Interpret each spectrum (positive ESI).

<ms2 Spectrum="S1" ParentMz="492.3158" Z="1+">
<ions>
<peak moz="259.154" ab="100" ion="C13H23O5+"/>
<peak moz="273.169" ab="100" ion="C14H25O5+"/>
<peak moz="125.096" ab="84"/>
<peak moz="457.279" ab="79" ion="C24H41O8+ (loss of H2O + NH3)"/>
<peak moz="83.086" ab="65" ion="C6H11+"/>
<peak moz="157.086" ab="52" ion="C8H13O3+"/>
<peak moz="111.080" ab="50" ion="C7H11O+"/>
<peak moz="217.143" ab="50" ion="C11H21O4+"/>
<peak moz="227.128" ab="50" ion="C12H19O4+"/>
<peak moz="189.112" ab="50" ion="C9H17O4+"/>
</ions>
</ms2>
Likely formula C24H42O9 ([M+NH4]+, ion C24H46NO9+). Retention 354 s.

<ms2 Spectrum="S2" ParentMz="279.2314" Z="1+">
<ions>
<peak moz="81.070" ab="100" ion="C6H9+ (loss of C12H22O2)"/>
<peak moz="95.086" ab="91" ion="C7H11+ (loss of C11H20O2)"/>
<peak moz="279.232" ab="42" ion="precursor"/>
<peak moz="109.101" ab="40" ion="C8H13+ (loss of C10H18O2)"/>
<peak moz="121.101" ab="20" ion="C9H13+ (loss of C9H18O2)"/>
<peak moz="107.086" ab="20" ion="C8H11+ (loss of C10H20O2)"/>
<peak moz="93.070" ab="19" ion="C7H9+ (loss of C11H22O2)"/>
<peak moz="123.117" ab="19" ion="C9H15+ (loss of C9H16O2)"/>
<peak moz="109.065" ab="15" ion="C7H9O+ (loss of C11H22O)"/>
<peak moz="135.117" ab="14" ion="C10H15+ (loss of C8H16O2)"/>
</ions>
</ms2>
Composition C18H31O2+; not identified further. Class: Fatty Acyls. Retention 355 s.

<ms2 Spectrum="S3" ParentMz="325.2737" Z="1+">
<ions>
<peak moz="95.085" ab="100" ion="C7H11+"/>
<peak moz="81.070" ab="79" ion="C6H9+"/>
<peak moz="279.232" ab="66" ion="C18H31O2+ (loss of C2H6O)"/>
<peak moz="109.101" ab="57" ion="C8H13+"/>
<peak moz="121.101" ab="55" ion="C9H13+"/>
<peak moz="135.117" ab="50" ion="C10H15+ (loss of C10H22O3)"/>
<peak moz="93.070" ab="47" ion="C7H9+"/>
<peak moz="223.076" ab="45"/>
<peak moz="107.085" ab="43" ion="C8H11+"/>
<peak moz="233.059" ab="36"/>
</ions>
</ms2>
Likely formula C20H36O3 ([M+H]+, ion C20H37O3+). Retention 356 s.

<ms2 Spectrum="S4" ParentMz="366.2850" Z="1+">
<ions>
<peak moz="103.039" ab="100" ion="C4H7O3+"/>
<peak moz="87.044" ab="57" ion="C4H7O2+"/>
<peak moz="163.096" ab="50" ion="C7H15O4+"/>
<peak moz="89.060" ab="47" ion="C4H9O2+"/>
<peak moz="85.101" ab="36" ion="C6H13+"/>
<peak moz="103.076" ab="28" ion="C5H11O2+"/>
<peak moz="147.102" ab="22" ion="C7H15O3+"/>
<peak moz="349.259" ab="13" ion="C18H37O6+ (loss of NH3)"/>
<peak moz="229.217" ab="12" ion="C14H29O2+ (loss of C4H11NO4)"/>
<peak moz="77.060" ab="10" ion="C3H9O2+"/>
</ions>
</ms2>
Likely formula C18H36O6 ([M+NH4]+, ion C18H40NO6+). Class: Carboxylic acids and derivatives. Retention 356 s.
Ranked candidates for C18H36O6 [M+NH4]+: 0.44 2-[2-[2-(2-decoxyethoxy)ethoxy]ethoxy]acetic acid, CCCCCCCCCCOCCOCCOCCOCC(=O)O; 0.56 not listed

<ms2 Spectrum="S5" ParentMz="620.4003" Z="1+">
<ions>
<peak moz="125.096" ab="100"/>
<peak moz="97.101" ab="66" ion="C7H13+"/>
<peak moz="189.112" ab="59" ion="C9H17O4+"/>
<peak moz="227.128" ab="52" ion="C12H19O4+"/>
<peak moz="369.227" ab="36" ion="C20H33O6+"/>
<peak moz="443.263" ab="33" ion="C23H39O8+ (loss of C8H19NO3)"/>
<peak moz="387.238" ab="31" ion="C20H35O7+"/>
<peak moz="415.269" ab="27" ion="C22H39O7+"/>
<peak moz="107.085" ab="27" ion="C8H11+"/>
<peak moz="217.144" ab="24" ion="C11H21O4+"/>
</ions>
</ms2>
Likely formula C31H54O11 ([M+NH4]+, ion C31H58NO11+). Retention 356 s.

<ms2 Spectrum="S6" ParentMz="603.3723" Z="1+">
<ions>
<peak moz="125.096" ab="100"/>
<peak moz="97.101" ab="80" ion="C7H13+"/>
<peak moz="189.112" ab="52" ion="C9H17O4+"/>
<peak moz="227.128" ab="40" ion="C12H19O4+"/>
<peak moz="107.085" ab="33" ion="C8H11+"/>
<peak moz="369.227" ab="24" ion="C20H33O6+"/>
<peak moz="153.091" ab="22" ion="C9H13O2+"/>
<peak moz="443.263" ab="21" ion="C23H39O8+ (loss of C8H16O3)"/>
<peak moz="83.086" ab="20" ion="C6H11+"/>
<peak moz="217.143" ab="19" ion="C11H21O4+"/>
</ions>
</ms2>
Likely formula C31H54O11 ([M+H]+, ion C31H55O11+). Retention 356 s.

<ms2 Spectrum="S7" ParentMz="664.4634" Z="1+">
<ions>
<peak moz="89.060" ab="100" ion="C4H9O2+"/>
<peak moz="133.086" ab="57" ion="C6H13O3+"/>
<peak moz="277.216" ab="42" ion="C18H29O2+"/>
<peak moz="233.190" ab="37"/>
<peak moz="121.065" ab="29" ion="C8H9O+"/>
<peak moz="87.044" ab="20" ion="C4H7O2+"/>
<peak moz="147.080" ab="17" ion="C10H11O+"/>
<peak moz="165.091" ab="16" ion="C10H13O2+"/>
<peak moz="177.112" ab="14" ion="C8H17O4+"/>
<peak moz="647.436" ab="13" ion="C34H63O11+ (loss of NH3)"/>
</ions>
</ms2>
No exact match. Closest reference: Nonoxynol-9, CCCCCCCCCc1ccc(OCCOCCOCCOCCOCCOCCOCCOCCOCCO)cc1 ([M+NH4]+ 634.4525), shifted by +30.0106 (+CH2O). That gives C34H62O11 ([M+NH4]+). The link is tentative. Retention 359 s.

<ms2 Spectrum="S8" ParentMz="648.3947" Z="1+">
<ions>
<peak moz="227.128" ab="100" ion="C12H19O4+"/>
<peak moz="125.096" ab="99"/>
<peak moz="97.101" ab="65" ion="C7H13+"/>
<peak moz="189.112" ab="52" ion="C9H17O4+"/>
<peak moz="443.263" ab="51" ion="C23H39O8+"/>
<peak moz="397.222" ab="40" ion="C21H33O7+"/>
<peak moz="415.232" ab="33" ion="C21H35O8+"/>
<peak moz="613.358" ab="33" ion="C32H53O11+ (loss of H2O + NH3)"/>
<peak moz="153.091" ab="27" ion="C9H13O2+"/>
<peak moz="83.086" ab="23" ion="C6H11+"/>
</ions>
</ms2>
Likely formula C32H54O12 ([M+NH4]+, ion C32H58NO12+). Retention 361 s.

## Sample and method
Study organism: Homo sapiens
MS platform: Q Exactive
This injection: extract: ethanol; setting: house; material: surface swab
Dataset: Homechem LCMS data
Repository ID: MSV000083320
